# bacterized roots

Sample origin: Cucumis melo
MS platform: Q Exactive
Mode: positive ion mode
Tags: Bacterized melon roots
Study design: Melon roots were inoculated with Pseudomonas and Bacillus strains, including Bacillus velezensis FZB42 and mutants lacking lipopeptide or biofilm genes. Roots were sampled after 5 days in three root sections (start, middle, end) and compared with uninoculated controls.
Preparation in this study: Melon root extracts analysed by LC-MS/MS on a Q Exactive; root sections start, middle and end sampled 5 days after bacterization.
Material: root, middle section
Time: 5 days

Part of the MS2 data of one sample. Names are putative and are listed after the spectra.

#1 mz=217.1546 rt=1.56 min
VS [50-100%]: 88.1122 [C5H14N+] / 200.1281 [C10H18NO3+ (NH3 lost)]
S [20-50%]: 84.0445 [C4H6NO+]
M [5-20%]: 130.0499 [C5H8NO3+ (C5H13N lost)] / 171.1493 [C9H19N2O+ (CH2O2 lost)] / 217.1549 [C10H21N2O3+ (precursor)]
#2 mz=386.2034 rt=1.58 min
VS [50-100%]: 85.0286 [C4H5O2+] / 97.0285 [C5H5O2+] / 145.0497 [C6H9O4+]
S [20-50%]: 115.0390 [C5H7O3+] / 127.0390 [C6H7O3+] / 133.0496 [C5H9O4+] / 163.0602 [C6H11O5+]
M [5-20%]: 91.0390 [C3H7O3+] / 109.0285 [C6H5O2+] / 223.0602 / 241.0710 / 259.0817
W [0-5%]: 87.0442 [C4H7O2+] / 237.1328 [C10H21O6+]
#3 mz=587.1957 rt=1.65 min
VS [50-100%]: 107.0492 [C7H7O+] / 203.0526 [C6H12NaO6+] / 319.1000 [C11H20NaO9+]
S [20-50%]: 587.1954 [C24H36NaO15+ (precursor)]
M [5-20%]: 347.0948 [C12H20NaO10+]
W [0-5%]: 157.0473 [C5H10NaO4+]
#4 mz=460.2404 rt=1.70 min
VS [50-100%]: 149.1173 [C7H17O3+]
S [20-50%]: 85.0285 [C4H5O2+] / 97.0285 [C5H5O2+] / 131.1068 [C7H15O2+]
M [5-20%]: 115.0390 [C5H7O3+] / 117.0912 [C6H13O2+] / 127.0393 [C6H7O3+] / 133.0497 [C5H9O4+] / 145.0498 [C6H9O4+] / 156.0764 / 212.0925 [C10H14NO4+]
W [0-5%]: 207.0267 / 414.2626 / 444.1134
#5 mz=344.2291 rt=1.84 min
VS [50-100%]: 89.0597 [C4H9O2+] / 133.0859 [C6H13O3+] / 147.0440 [C9H7O2+]
S [20-50%]: 116.0706 / 165.0549 [C9H9O3+] / 327.2016 [C14H31O8+ (NH3 lost)]
M [5-20%]: 119.0495 [C8H7O+] / 177.1128 [C8H17O4+] / 200.0972 / 201.1241
W [0-5%]: 100.0470 / 154.0832

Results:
1 (217.1546): C10H21N2O3+; most likely C10H20N2O3 as [M+H]+. No structure assigned. Likely class: Carboxylic acids and derivatives.
Candidates for C10H20N2O3 [M+H]+, with the chance of each: 2-amino-5-oxo-5-(pentylamino)pentanoic acid, CCCCCNC(=O)CCC(N)C(=O)O, p=0.17 | CC(C)CCNC(=O)CCC(N)C(=O)O (in silico), p=0.08 | 2-amino-5-(2-methylbutylamino)-5-oxopentanoic acid, CCC(C)CNC(=O)CCC(N)C(=O)O (in silico), p=0.05 | none of these, p=0.70
2 (386.2034): C15H32NO10+; most likely C15H28O10 as [M+NH4]+. No structure assigned.
Candidates for C15H28O10 [M+NH4]+, with the chance of each: CCCCOC1OC(COC2OCC(O)C(O)C2O)C(O)C(O)C1O (in silico), p=0.07 | CCC(C)OC1OC(COC2OCC(O)C(O)C2O)C(O)C(O)C1O (in silico), p=0.05 | CC(C)COC1OC(COC2OCC(O)C(O)C2O)C(O)C(O)C1O (in silico), p=0.04 | none of these, p=0.84
3 (587.1957): C24H36NaO15+; most likely C24H36O15 as [M+Na]+. No structure assigned. Confidence 0.97.
Candidates for C24H36O15 [M+Na]+, with the chance of each: CC(C)(OC1OC(CO)C(O)C(O)C1O)C(O)C(=O)OCc1ccc(OC2OC(CO)C(O)C(O)C2O)cc1, p=0.45 | CC(C)(O)C(OC1OC(CO)C(O)C(O)C1O)C(=O)OCc1ccc(OC2OC(CO)C(O)C(O)C2O)cc1 (in silico), p=0.03 | none of these, p=0.52
4 (460.2404): C18H38NO12+; most likely C18H34O12 as [M+NH4]+. No structure assigned.
5 (344.2291): The ion is C14H34NO8+. Likely class: Organooxygen compounds.
